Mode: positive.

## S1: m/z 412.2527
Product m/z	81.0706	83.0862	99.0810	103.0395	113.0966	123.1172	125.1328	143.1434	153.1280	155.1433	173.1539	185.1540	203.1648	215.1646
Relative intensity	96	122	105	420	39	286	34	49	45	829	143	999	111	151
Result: C18H38NO9+; most likely C18H34O9 as [M+NH4]+. No structure assigned. Estimated probability 0.96. RT 7.0 min.
Peaks:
- 215.1646 C12H23O3+
- 203.1648 C11H23O3+
- 185.1540 C11H21O2+
- 173.1539 C10H21O2+
- 155.1433 C10H19O+
- 153.1280 C10H17O+
- 143.1434 C9H19O+
- 123.1172 C9H15+
- 103.0395 C4H7O3+
- 99.0810 C6H11O+
- 83.0862 C6H11+
- 81.0706 C6H9+

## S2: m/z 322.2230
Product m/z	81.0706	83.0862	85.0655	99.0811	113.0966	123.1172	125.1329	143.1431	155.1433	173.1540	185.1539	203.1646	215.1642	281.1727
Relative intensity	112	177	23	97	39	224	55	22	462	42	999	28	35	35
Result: C15H32NO6+; most likely C15H28O6 as [M+NH4]+. No structure assigned. Estimated probability 0.98. RT 7.1 min.
Peaks:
- 185.1539 C11H21O2+
- 173.1540 C10H21O2+
- 155.1433 C10H19O+
- 125.1329 C9H17+
- 123.1172 C9H15+
- 99.0811 C6H11O+
- 83.0862 C6H11+
- 81.0706 C6H9+
Candidates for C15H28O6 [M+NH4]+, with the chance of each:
- 9-(acetyloxymethoxy)nonoxymethyl acetate, CC(=O)OCOCCCCCCCCCOCOC(C)=O, p=0.16
- something else, p=0.84

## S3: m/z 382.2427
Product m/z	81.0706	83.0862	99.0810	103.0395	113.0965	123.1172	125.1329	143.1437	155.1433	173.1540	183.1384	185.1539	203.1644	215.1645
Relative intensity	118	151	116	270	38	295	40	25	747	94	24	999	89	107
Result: C17H36NO8+; most likely C17H32O8 as [M+NH4]+. No structure assigned. Estimated probability 0.96. RT 7.1 min.
Peaks:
- 215.1645 C12H23O3+
- 203.1644 C11H23O3+
- 185.1539 C11H21O2+
- 173.1540 C10H21O2+
- 155.1433 C10H19O+
- 125.1329 C9H17+
- 123.1172 C9H15+
- 103.0395 C4H7O3+
- 99.0810 C6H11O+
- 83.0862 C6H11+
- 81.0706 C6H9+

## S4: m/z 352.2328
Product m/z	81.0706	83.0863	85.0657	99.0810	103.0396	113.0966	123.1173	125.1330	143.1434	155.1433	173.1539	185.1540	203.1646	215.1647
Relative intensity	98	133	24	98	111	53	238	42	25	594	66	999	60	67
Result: C16H34NO7+; most likely C16H30O7 as [M+NH4]+. No structure assigned. Likely class: Carboxylic acids and derivatives. Estimated probability 0.99. RT 7.1 min.
Peaks:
- 215.1647 C12H23O3+
- 203.1646 C11H23O3+
- 185.1540 C11H21O2+
- 173.1539 C10H21O2+
- 155.1433 C10H19O+
- 125.1330 C9H17+
- 123.1173 C9H15+
- 113.0966 C7H13O+
- 103.0396 C4H7O3+
- 99.0810 C6H11O+
- 83.0863 C6H11+
- 81.0706 C6H9+

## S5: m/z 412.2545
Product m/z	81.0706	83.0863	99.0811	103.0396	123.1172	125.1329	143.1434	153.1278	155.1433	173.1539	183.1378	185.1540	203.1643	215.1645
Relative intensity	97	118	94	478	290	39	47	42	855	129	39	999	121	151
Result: C18H38NO9+; most likely C18H34O9 as [M+NH4]+. No structure assigned. Estimated probability 0.96. RT 7.1 min.
Peaks:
- 215.1645 C12H23O3+
- 203.1643 C11H23O3+
- 185.1540 C11H21O2+
- 173.1539 C10H21O2+
- 155.1433 C10H19O+
- 153.1278 C10H17O+
- 143.1434 C9H19O+
- 123.1172 C9H15+
- 103.0396 C4H7O3+
- 99.0811 C6H11O+
- 83.0863 C6H11+
- 81.0706 C6H9+

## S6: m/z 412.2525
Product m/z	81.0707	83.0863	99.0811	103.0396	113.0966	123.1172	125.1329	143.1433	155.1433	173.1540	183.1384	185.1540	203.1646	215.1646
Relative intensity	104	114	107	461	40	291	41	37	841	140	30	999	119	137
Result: C18H38NO9+; most likely C18H34O9 as [M+NH4]+. No structure assigned. Estimated probability 0.96. RT 7.1 min.
Peaks:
- 215.1646 C12H23O3+
- 203.1646 C11H23O3+
- 185.1540 C11H21O2+
- 173.1540 C10H21O2+
- 155.1433 C10H19O+
- 125.1329 C9H17+
- 123.1172 C9H15+
- 103.0396 C4H7O3+
- 99.0811 C6H11O+
- 83.0863 C6H11+
- 81.0707 C6H9+

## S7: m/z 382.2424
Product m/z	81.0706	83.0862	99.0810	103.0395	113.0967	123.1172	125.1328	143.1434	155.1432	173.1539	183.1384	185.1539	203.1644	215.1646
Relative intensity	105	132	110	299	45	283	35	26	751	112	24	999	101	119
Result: C17H36NO8+; most likely C17H32O8 as [M+NH4]+. No structure assigned. Estimated probability 0.96. RT 7.2 min.
Peaks:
- 215.1646 C12H23O3+
- 203.1644 C11H23O3+
- 185.1539 C11H21O2+
- 173.1539 C10H21O2+
- 155.1432 C10H19O+
- 123.1172 C9H15+
- 113.0967 C7H13O+
- 103.0395 C4H7O3+
- 99.0810 C6H11O+
- 83.0862 C6H11+
- 81.0706 C6H9+

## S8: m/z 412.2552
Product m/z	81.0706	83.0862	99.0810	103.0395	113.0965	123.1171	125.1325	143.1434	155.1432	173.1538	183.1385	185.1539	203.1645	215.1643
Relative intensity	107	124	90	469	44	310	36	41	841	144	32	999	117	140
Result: C18H38NO9+; most likely C18H34O9 as [M+NH4]+. No structure assigned. Estimated probability 0.96. RT 7.2 min.
Peaks:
- 215.1643 C12H23O3+
- 203.1645 C11H23O3+
- 185.1539 C11H21O2+
- 173.1538 C10H21O2+
- 155.1432 C10H19O+
- 143.1434 C9H19O+
- 123.1171 C9H15+
- 113.0965 C7H13O+
- 103.0395 C4H7O3+
- 99.0810 C6H11O+
- 83.0862 C6H11+
- 81.0706 C6H9+

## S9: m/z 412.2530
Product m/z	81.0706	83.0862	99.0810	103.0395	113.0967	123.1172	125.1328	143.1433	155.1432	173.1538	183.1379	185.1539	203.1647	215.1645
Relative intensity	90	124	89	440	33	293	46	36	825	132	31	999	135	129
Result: C18H38NO9+; most likely C18H34O9 as [M+NH4]+. No structure assigned. Estimated probability 0.96. RT 7.2 min.
Peaks:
- 215.1645 C12H23O3+
- 203.1647 C11H23O3+
- 185.1539 C11H21O2+
- 173.1538 C10H21O2+
- 155.1432 C10H19O+
- 125.1328 C9H17+
- 123.1172 C9H15+
- 103.0395 C4H7O3+
- 99.0810 C6H11O+
- 83.0862 C6H11+
- 81.0706 C6H9+

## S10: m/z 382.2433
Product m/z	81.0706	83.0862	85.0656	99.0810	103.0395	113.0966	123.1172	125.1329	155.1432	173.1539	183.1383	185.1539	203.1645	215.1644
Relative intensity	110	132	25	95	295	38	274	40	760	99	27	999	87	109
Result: C17H36NO8+; most likely C17H32O8 as [M+NH4]+. No structure assigned. Estimated probability 0.96. RT 7.2 min.
Peaks:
- 215.1644 C12H23O3+
- 203.1645 C11H23O3+
- 185.1539 C11H21O2+
- 173.1539 C10H21O2+
- 155.1432 C10H19O+
- 125.1329 C9H17+
- 123.1172 C9H15+
- 103.0395 C4H7O3+
- 99.0810 C6H11O+
- 83.0862 C6H11+
- 81.0706 C6H9+

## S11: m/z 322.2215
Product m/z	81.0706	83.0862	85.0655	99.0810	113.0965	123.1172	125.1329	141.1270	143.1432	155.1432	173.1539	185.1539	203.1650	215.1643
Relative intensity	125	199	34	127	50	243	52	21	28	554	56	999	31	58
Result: C15H32NO6+; most likely C15H28O6 as [M+NH4]+. No structure assigned. Estimated probability 0.98. RT 7.2 min.
Peaks:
- 215.1643 C12H23O3+
- 185.1539 C11H21O2+
- 173.1539 C10H21O2+
- 155.1432 C10H19O+
- 125.1329 C9H17+
- 123.1172 C9H15+
- 113.0965 C7H13O+
- 99.0810 C6H11O+
- 83.0862 C6H11+
- 81.0706 C6H9+
Candidates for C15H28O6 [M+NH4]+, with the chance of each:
- 9-(acetyloxymethoxy)nonoxymethyl acetate, CC(=O)OCOCCCCCCCCCOCOC(C)=O, p=0.16
- something else, p=0.84

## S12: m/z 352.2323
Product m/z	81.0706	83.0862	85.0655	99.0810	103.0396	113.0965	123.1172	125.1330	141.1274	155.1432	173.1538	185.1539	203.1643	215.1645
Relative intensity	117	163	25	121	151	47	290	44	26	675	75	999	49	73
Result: C16H34NO7+; most likely C16H30O7 as [M+NH4]+. No structure assigned. Likely class: Carboxylic acids and derivatives. Estimated probability 0.99. RT 7.3 min.
Peaks:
- 215.1645 C12H23O3+
- 203.1643 C11H23O3+
- 185.1539 C11H21O2+
- 173.1538 C10H21O2+
- 155.1432 C10H19O+
- 125.1330 C9H17+
- 123.1172 C9H15+
- 113.0965 C7H13O+
- 103.0396 C4H7O3+
- 99.0810 C6H11O+
- 83.0862 C6H11+
- 81.0706 C6H9+

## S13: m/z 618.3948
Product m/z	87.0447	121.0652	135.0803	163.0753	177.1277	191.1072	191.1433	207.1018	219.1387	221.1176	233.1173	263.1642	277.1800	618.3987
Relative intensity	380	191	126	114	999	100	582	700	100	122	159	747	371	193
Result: Unknown. RT 7.4 min.

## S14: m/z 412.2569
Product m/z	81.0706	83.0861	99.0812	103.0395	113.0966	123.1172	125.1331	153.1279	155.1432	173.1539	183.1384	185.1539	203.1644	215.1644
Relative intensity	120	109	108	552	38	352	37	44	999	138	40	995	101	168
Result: C18H38NO9+; most likely C18H34O9 as [M+NH4]+. No structure assigned. Estimated probability 0.96. RT 7.4 min.
Peaks:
- 215.1644 C12H23O3+
- 203.1644 C11H23O3+
- 185.1539 C11H21O2+
- 183.1384 C11H19O2+
- 173.1539 C10H21O2+
- 155.1432 C10H19O+
- 153.1279 C10H17O+
- 123.1172 C9H15+
- 103.0395 C4H7O3+
- 99.0812 C6H11O+
- 83.0861 C6H11+
- 81.0706 C6H9+

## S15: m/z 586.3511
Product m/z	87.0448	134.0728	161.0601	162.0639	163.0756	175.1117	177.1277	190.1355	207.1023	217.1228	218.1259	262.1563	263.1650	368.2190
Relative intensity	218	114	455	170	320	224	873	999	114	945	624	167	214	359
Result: Unassigned. RT 7.4 min.

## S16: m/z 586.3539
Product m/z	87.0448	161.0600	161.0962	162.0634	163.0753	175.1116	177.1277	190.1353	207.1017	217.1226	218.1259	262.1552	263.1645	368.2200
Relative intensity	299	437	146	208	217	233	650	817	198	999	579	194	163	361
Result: Not annotated. RT 7.5 min.

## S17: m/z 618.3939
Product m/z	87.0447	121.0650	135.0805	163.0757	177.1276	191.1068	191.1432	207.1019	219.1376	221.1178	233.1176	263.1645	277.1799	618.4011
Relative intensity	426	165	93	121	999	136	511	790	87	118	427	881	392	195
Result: No confident match or formula. RT 7.5 min.

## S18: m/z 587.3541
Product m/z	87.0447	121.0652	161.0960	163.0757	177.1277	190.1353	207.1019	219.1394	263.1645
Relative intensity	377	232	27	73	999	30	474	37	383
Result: C34H50O8, seen as [M+H]+; assigned to Cc1cc(CCC(=O)OCCOCCOCCOC(=O)CCc2cc(C)c(O)c(C(C)(C)C)c2)cc(C(C)(C)C)c1O. Likely class: Benzene and substituted derivatives. Estimated probability 0.92. RT 7.7 min.
Peaks:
- 263.1645 C16H23O3+ from *CCOC(=O)CCc1cc(C)c(O)c(C(C)(C)C)c1
- 207.1019 C12H15O3+
- 177.1277 C12H17O+ from *Cc1cc(C)c(O)c(C(C)(C)C)c1
- 163.0757 C10H11O2+
- 121.0652 C8H9O+
- 87.0447 C4H7O2+
Candidates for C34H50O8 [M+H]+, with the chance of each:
- Cc1cc(CCC(=O)OCCOCCOCCOC(=O)CCc2cc(C)c(O)c(C(C)(C)C)c2)cc(C(C)(C)C)c1O, p=0.92
- something else, p=0.08

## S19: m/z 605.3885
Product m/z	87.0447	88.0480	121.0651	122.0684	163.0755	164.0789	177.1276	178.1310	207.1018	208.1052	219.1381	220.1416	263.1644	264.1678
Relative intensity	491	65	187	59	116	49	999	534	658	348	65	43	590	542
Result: Unknown. RT 7.7 min.

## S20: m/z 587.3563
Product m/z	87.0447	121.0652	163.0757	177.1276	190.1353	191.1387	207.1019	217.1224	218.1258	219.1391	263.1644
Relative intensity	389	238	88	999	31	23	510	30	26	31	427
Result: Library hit: Cc1cc(CCC(=O)OCCOCCOCCOC(=O)CCc2cc(C)c(O)c(C(C)(C)C)c2)cc(C(C)(C)C)c1O; C34H50O8; [M+H]+. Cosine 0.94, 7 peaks. RT 7.8 min.
Peaks:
- 263.1644 C16H23O3+ from *CCOC(=O)CCc1cc(C)c(O)c(C(C)(C)C)c1
- 219.1391 C14H19O2+ from *C(=O)CCc1cc(C)c(O)c(C(C)(C)C)c1
- 207.1019 C12H15O3+
- 177.1276 C12H17O+ from *Cc1cc(C)c(O)c(C(C)(C)C)c1
- 163.0757 C10H11O2+
- 121.0652 C8H9O+
- 87.0447 C4H7O2+

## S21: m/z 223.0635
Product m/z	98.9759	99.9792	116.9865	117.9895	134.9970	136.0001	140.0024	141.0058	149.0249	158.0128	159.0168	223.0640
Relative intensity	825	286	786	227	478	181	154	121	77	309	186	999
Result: No confident match or formula. RT 8.0 min.

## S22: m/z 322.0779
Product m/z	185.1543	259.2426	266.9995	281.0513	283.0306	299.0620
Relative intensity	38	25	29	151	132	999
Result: Unassigned. RT 8.0 min.

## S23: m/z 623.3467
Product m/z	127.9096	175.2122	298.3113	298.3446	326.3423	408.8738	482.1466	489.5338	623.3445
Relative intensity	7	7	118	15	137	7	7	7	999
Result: Unknown. RT 8.0 min.

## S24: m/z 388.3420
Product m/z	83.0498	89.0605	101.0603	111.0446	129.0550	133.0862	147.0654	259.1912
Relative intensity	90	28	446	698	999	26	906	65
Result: The ion is C22H46NO4+. Likely class: Fatty Acyls. Estimated probability 1.00. RT 8.1 min.
Peaks:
- 259.1912 C14H27O4+
- 147.0654 C6H11O4+
- 129.0550 C6H9O3+
- 111.0446 C6H7O2+
- 101.0603 C5H9O2+
- 83.0498 C5H7O+

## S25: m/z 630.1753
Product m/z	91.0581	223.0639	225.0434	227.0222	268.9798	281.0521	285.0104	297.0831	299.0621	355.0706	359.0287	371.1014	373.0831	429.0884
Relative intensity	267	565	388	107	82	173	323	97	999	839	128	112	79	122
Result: No confident match or formula. RT 8.1 min.

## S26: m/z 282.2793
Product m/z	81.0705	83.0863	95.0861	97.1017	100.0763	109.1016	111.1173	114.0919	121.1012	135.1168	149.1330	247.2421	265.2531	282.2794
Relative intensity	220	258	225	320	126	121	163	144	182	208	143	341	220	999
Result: The ion is C18H36NO+. Likely class: Fatty Acyls. Estimated probability 1.00. RT 8.1 min.
Peaks:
- 282.2794 precursor
- 265.2531 C18H33O+
- 247.2421 C18H31+
- 149.1330 C11H17+
- 135.1168 C10H15+
- 121.1012 C9H13+
- 114.0919 C6H12NO+
- 111.1173 C8H15+
- 109.1016 C8H13+
- 100.0763 C5H10NO+
- 97.1017 C7H13+
- 95.0861 C7H11+
- 83.0863 C6H11+
- 81.0705 C6H9+

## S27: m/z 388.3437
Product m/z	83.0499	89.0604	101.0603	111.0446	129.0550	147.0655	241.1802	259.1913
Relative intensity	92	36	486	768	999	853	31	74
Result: C22H42O4, seen as [M+NH4]+; assigned to Di(2-ethylhexyl) adipate, CCCCC(CC)COC(=O)CCCCC(=O)OCC(CC)CCCC. Likely class: Fatty Acyls. Estimated probability 0.91. RT 8.2 min.
Peaks:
- 259.1913 C14H27O4+ from *OC(=O)CCCCC(=O)OCC(CC)CCCC
- 147.0655 C6H11O4+
- 129.0550 C6H9O3+
- 111.0446 C6H7O2+
- 101.0603 C5H9O2+
- 83.0499 C5H7O+
Candidates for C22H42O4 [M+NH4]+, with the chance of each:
- Di(2-ethylhexyl) adipate, CCCCC(CC)COC(=O)CCCCC(=O)OCC(CC)CCCC, p=0.91
- something else, p=0.09

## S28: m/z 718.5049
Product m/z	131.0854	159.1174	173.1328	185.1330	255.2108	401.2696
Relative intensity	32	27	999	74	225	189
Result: C45H68NO6+; most likely C45H64O6 as [M+NH4]+. No structure assigned. Likely class: Prenol lipids. Estimated probability 0.99. RT 8.3 min.
Peaks:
- 401.2696 C25H37O4+
- 255.2108 C19H27+
- 185.1330 C14H17+
- 173.1328 C13H17+
Candidates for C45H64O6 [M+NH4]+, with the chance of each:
- CC(C)c1ccc2c(c1)CCC1C(C)(C(=O)OCC(CO)(CO)COC(=O)C3(C)CCCC4(C)c5ccc(C(C)C)cc5CCC34)CCCC21C, p=0.47
- CC(C)c1ccc2c(c1)CCC1CC(C)(C(=O)OCC(CO)(CO)COC(=O)C3(C)CCC4(C)c5ccc(C(C)C)cc5CCC4C3)CCC21C, p=0.10
- CC(C)c1ccc2c(c1)CCC1C(C)C(C(=O)OCC(CO)(CO)COC(=O)C3(C)CCCC4(C)c5ccc(C(C)C)cc5CCC34)CCC21C, p=0.06
- something else, p=0.37

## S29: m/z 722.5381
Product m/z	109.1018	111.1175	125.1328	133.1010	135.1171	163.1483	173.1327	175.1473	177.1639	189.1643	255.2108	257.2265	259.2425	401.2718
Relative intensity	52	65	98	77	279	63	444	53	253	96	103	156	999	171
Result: C45H72NO6+; most likely C45H68O6 as [M+NH4]+. No structure assigned. Likely class: Prenol lipids. Estimated probability 0.97. RT 8.3 min.
Peaks:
- 401.2718 C25H37O4+
- 259.2425 C19H31+
- 257.2265 C19H29+
- 255.2108 C19H27+
- 189.1643 C14H21+
- 177.1639 C13H21+
- 173.1327 C13H17+
- 163.1483 C12H19+
- 135.1171 C10H15+
- 133.1010 C10H13+
- 125.1328 C9H17+
- 111.1175 C8H15+
- 109.1018 C8H13+
Candidates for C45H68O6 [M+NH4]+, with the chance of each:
- CC(C)c1ccc2c(c1)CCC1C(C)(C(=O)OCC(CO)(CO)COC(=O)C3(C)CCCC4(C)C5CCC(C(C)C)C=C5CCC34)CCCC21C (in silico), p=0.08
- CC(C)C1=CC2=CCC3C(C)(C(=O)OCCOCCOCOC(=O)C4(C)CCCC5(C)C6CCC(C(C)C)=CC6=CCC45)CCCC3(C)C2CC1, p=0.03
- something else, p=0.89

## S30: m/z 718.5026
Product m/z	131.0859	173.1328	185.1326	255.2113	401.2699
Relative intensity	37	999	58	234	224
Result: C45H68NO6+; most likely C45H64O6 as [M+NH4]+. No structure assigned. Likely class: Prenol lipids. Estimated probability 0.99. RT 8.3 min.
Peaks:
- 401.2699 C25H37O4+
- 255.2113 C19H27+
- 185.1326 C14H17+
- 173.1328 C13H17+
Candidates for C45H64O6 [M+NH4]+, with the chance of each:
- CC(C)c1ccc2c(c1)CCC1C(C)(C(=O)OCC(CO)(CO)COC(=O)C3(C)CCCC4(C)c5ccc(C(C)C)cc5CCC34)CCCC21C, p=0.47
- CC(C)c1ccc2c(c1)CCC1CC(C)(C(=O)OCC(CO)(CO)COC(=O)C3(C)CCC4(C)c5ccc(C(C)C)cc5CCC4C3)CCC21C, p=0.10
- CC(C)c1ccc2c(c1)CCC1C(C)C(C(=O)OCC(CO)(CO)COC(=O)C3(C)CCCC4(C)c5ccc(C(C)C)cc5CCC34)CCC21C, p=0.06
- something else, p=0.37

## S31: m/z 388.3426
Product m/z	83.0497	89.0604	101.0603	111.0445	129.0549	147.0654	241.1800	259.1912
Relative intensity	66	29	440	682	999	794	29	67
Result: The ion is C22H46NO4+. Likely class: Fatty Acyls. Estimated probability 1.00. RT 8.3 min.
Peaks:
- 259.1912 C14H27O4+
- 147.0654 C6H11O4+
- 129.0549 C6H9O3+
- 111.0445 C6H7O2+
- 101.0603 C5H9O2+
- 83.0497 C5H7O+

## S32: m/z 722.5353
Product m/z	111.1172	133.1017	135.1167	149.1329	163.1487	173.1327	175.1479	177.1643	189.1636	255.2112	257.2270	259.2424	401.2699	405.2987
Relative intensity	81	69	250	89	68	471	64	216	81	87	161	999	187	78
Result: C45H72NO6+; most likely C45H68O6 as [M+NH4]+. No structure assigned. Likely class: Prenol lipids. Estimated probability 0.97. RT 8.4 min.
Peaks:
- 401.2699 C25H37O4+
- 259.2424 C19H31+
- 257.2270 C19H29+
- 255.2112 C19H27+
- 189.1636 C14H21+
- 177.1643 C13H21+
- 173.1327 C13H17+
- 163.1487 C12H19+
- 149.1329 C11H17+
- 135.1167 C10H15+
- 133.1017 C10H13+
- 111.1172 C8H15+
Candidates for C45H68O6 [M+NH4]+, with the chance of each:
- CC(C)c1ccc2c(c1)CCC1C(C)(C(=O)OCC(CO)(CO)COC(=O)C3(C)CCCC4(C)C5CCC(C(C)C)C=C5CCC34)CCCC21C (in silico), p=0.08
- CC(C)C1=CC2=CCC3C(C)(C(=O)OCCOCCOCOC(=O)C4(C)CCCC5(C)C6CCC(C(C)C)=CC6=CCC45)CCCC3(C)C2CC1, p=0.03
- something else, p=0.89

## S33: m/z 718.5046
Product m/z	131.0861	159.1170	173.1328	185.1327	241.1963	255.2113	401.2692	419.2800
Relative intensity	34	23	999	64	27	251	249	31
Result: C45H68NO6+; most likely C45H64O6 as [M+NH4]+. No structure assigned. Likely class: Prenol lipids. Estimated probability 0.99. RT 8.4 min.
Peaks:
- 401.2692 C25H37O4+
- 255.2113 C19H27+
- 185.1327 C14H17+
- 173.1328 C13H17+
Candidates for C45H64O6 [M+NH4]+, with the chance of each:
- CC(C)c1ccc2c(c1)CCC1C(C)(C(=O)OCC(CO)(CO)COC(=O)C3(C)CCCC4(C)c5ccc(C(C)C)cc5CCC34)CCCC21C, p=0.47
- CC(C)c1ccc2c(c1)CCC1CC(C)(C(=O)OCC(CO)(CO)COC(=O)C3(C)CCC4(C)c5ccc(C(C)C)cc5CCC4C3)CCC21C, p=0.10
- CC(C)c1ccc2c(c1)CCC1C(C)C(C(=O)OCC(CO)(CO)COC(=O)C3(C)CCCC4(C)c5ccc(C(C)C)cc5CCC34)CCC21C, p=0.06
- something else, p=0.37

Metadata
Instrument: Q Exactive
Run type: blank
Data set: 10142020 Fe binding compounds
